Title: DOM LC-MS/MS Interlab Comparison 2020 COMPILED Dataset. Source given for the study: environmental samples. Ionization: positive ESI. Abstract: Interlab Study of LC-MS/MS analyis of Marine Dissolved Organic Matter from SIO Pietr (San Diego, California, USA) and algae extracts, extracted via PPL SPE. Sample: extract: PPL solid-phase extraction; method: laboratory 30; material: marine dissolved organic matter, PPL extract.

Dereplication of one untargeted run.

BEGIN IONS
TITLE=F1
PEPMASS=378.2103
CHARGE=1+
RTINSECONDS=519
95.0850 8 C7H11+
109.1006 9 C8H13+
115.0384 65 C5H7O3+
119.0849 33 C9H11+
137.0955 52 C9H13O+
147.0794 11 C10H11O+
165.0901 100 C10H13O2+
169.1215 15 C10H17O2+
179.1057 11 C11H15O2+
197.1162 58 C11H17O3+
215.1260 13 C11H19O4+
229.1419 33 C12H21O4+
343.1896 8
361.1996 8
END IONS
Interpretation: C17H32NO8+; most likely C17H28O8 as [M+NH4]+. No structure assigned. Estimated probability 0.99.

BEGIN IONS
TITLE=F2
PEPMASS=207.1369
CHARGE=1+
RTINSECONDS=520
81.0695 11 C6H9+
91.0537 7 C7H7+
95.0850 14 C7H11+
105.0694 19 C8H9+
119.0849 29 C9H11+ loss of C4H8O2
123.0797 12 C8H11O+ loss of C5H8O
133.1005 14 C10H13+ loss of C3H6O2
147.0796 10 C10H11O+ loss of C3H8O
147.1161 15 C11H15+ loss of C2H4O2
151.0746 11 C9H11O2+ loss of C4H8
161.1316 48 C12H17+ loss of CH2O2
179.1421 100 C12H19O+ loss of CO
189.1265 17 C13H17O+ loss of H2O
207.1368 81 precursor
END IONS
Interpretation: Ion formula C13H19O2+; adduct and structure open. Estimated probability 1.00.

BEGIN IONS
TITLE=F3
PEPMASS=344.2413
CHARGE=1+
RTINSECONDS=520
95.0485 12 C6H7O+
107.0849 11 C8H11+
125.0954 13 C8H13O+
153.0901 9 C9H13O2+
170.1165 41 C9H16NO2+
183.1371 20 C11H19O2+
235.1678 30 C15H23O2+
241.2343 11
249.1834 13 C16H25O2+ loss of C2H9NO3
259.1679 11 C17H23O2+ loss of CH11NO3
277.1783 100 C17H25O3+ loss of CH9NO2
281.1743 23
295.1890 17 C17H27O4+ loss of CH7NO
309.2040 17 C18H29O4+ loss of H2O + NH3
END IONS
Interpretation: Ion formula C18H34NO5+; adduct and structure open. Estimated probability 1.00.

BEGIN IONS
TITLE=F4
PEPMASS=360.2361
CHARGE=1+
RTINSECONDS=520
111.0798 17 C7H11O+
215.1420 23 C15H19O+
223.1311 10
233.1521 34 C15H21O2+
243.1369 15 C16H19O2+
251.1628 27 C15H23O3+
261.1470 79 C16H21O3+ loss of C2H13NO3
265.1780 24 C16H25O3+ loss of C2H9NO3
279.1576 56 C16H23O4+ loss of C2H11NO2
279.1937 45 C17H27O3+ loss of CH7NO3
293.1733 100 C17H25O4+ loss of CH9NO2
297.1677 10 C16H25O5+ loss of C2H9NO
311.1842 18 C17H27O5+ loss of CH7NO
325.2010 33
END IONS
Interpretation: C18H34NO6+; most likely C18H30O6 as [M+NH4]+. No structure assigned. Estimated probability 0.98.

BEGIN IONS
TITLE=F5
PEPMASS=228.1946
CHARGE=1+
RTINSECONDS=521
55.0542 15 C4H7+
67.0540 25 C5H7+
69.0695 20 C5H9+
81.0695 41 C6H9+
83.0850 49 C6H11+
95.0850 100 C7H11+
97.1007 32 C7H13+
109.1006 69 C8H13+
111.0798 14 C7H11O+
119.0849 16 C9H11+
133.1004 20 C10H13+ loss of C3H13NO2
137.0953 15
175.1472 64 C13H19+ loss of 2 H2O + NH3
193.1576 28 C13H21O+ loss of H2O + NH3
END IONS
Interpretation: Ion formula C13H26NO2+; adduct and structure open. Likely class: Fatty Acyls. Estimated probability 1.00.
